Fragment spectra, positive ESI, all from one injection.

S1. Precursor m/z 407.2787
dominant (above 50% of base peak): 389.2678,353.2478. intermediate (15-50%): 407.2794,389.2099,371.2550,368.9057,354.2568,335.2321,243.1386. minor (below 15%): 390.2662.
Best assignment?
Composition C24H39O5+; not identified further. Class: Steroids and steroid derivatives. (p = 0.98). It comes off at 254 s.
Annotated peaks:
353.2478: C24H33O2+ (3 H2O lost)
389.2678: C24H37O4+ (H2O lost)
407.2794: precursor

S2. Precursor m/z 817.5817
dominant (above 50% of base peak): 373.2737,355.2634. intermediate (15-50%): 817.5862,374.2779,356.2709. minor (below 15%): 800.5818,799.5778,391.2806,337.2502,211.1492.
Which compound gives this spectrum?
Composition C48H81O10+; not identified further. (p = 1.00). It comes off at 273 s.
Annotated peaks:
355.2634: C24H35O2+
373.2737: C24H37O3+
799.5778: C48H79O9+ (H2O lost)
817.5862: precursor
Chance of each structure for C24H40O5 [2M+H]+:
cholic acid, CC(CCC(=O)O)C1CCC2C3C(O)CC4CC(O)CCC4(C)C3CC(O)C12C (30%)
none of these (70%)

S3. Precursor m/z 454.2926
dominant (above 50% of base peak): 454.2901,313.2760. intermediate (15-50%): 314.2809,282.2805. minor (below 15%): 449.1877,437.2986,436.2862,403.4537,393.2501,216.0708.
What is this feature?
lysophosphatidylethanolamine; LPE 16:0; C21H44NO7P; [M+H]+. It comes off at 353 s.
Annotated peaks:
282.2805: C18H36NO+
313.2760: C19H37O3+
454.2901: precursor

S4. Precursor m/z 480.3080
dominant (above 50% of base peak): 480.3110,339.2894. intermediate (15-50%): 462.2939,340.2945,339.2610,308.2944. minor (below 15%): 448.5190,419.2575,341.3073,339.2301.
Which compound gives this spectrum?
Fragments are those of a lysophosphatidylethanolamine. Mass fits LPE 18:1, C23H46NO7P, as [M+H]+. The chain is known only by its carbons and double bonds. It comes off at 363 s.
Annotated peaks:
308.2944: C20H38NO+
339.2301: C16H36O5P+
339.2894: C21H39O3+
341.3073: C21H41O3+
419.2575: C21H40O6P+ (C2H7NO lost)
480.3110: precursor

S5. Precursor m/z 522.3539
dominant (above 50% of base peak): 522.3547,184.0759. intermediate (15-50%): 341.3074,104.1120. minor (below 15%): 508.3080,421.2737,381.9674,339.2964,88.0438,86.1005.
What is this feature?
Composition C26H53NO7P+; not identified further. Class: Glycerophospholipids. (p = 0.91). It comes off at 376 s.
Annotated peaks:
184.0759: C12H10NO+
421.2737: C21H42O6P+
522.3547: precursor

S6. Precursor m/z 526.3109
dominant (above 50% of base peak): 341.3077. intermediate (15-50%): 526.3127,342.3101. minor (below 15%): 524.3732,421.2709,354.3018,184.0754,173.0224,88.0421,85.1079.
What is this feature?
Composition C24H49NO9P+; not identified further. Class: Glycerophospholipids. (p = 1.00). It comes off at 405 s.
Annotated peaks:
184.0754: C12H10NO+
341.3077: C21H41O3+
354.3018: C21H40NO3+
421.2709: C21H42O6P+
526.3127: precursor

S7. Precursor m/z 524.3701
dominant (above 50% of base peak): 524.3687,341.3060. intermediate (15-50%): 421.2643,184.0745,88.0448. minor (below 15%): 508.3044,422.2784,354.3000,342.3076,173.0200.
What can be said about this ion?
Composition C26H55NO7P+; not identified further. Class: Glycerophospholipids. (p = 0.95). It comes off at 414 s.
Annotated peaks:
173.0200: C3H10O6P+
341.3060: C21H41O3+
354.3000: C21H40NO3+

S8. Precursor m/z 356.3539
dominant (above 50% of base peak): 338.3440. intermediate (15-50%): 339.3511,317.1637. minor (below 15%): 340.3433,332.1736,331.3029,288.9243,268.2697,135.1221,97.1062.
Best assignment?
Composition C22H46NO2+; not identified further. (p = 0.97). It comes off at 419 s.
Annotated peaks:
338.3440: C22H44NO+ (H2O lost)

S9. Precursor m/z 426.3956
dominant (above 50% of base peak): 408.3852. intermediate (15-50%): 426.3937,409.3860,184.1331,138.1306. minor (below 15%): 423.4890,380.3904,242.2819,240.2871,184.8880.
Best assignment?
Composition C26H52NO3+; not identified further. (p = 0.94). It comes off at 464 s.
Annotated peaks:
184.1331: C10H18NO2+
380.3904: C25H50NO+ (CH2O2 lost)
408.3852: C26H50NO2+ (H2O lost)
426.3937: precursor

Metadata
Organism: Homo sapiens
MS platform: impact
Preparation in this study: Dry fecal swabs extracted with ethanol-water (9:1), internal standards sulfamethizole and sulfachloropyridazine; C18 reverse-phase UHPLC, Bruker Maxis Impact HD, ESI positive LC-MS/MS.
Time: day 24
Method: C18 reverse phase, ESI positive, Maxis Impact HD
Extract: ethanol-water (9:1)
Clinical group: healthy
Material: feces
Title: Malawi Legume Study
MassIVE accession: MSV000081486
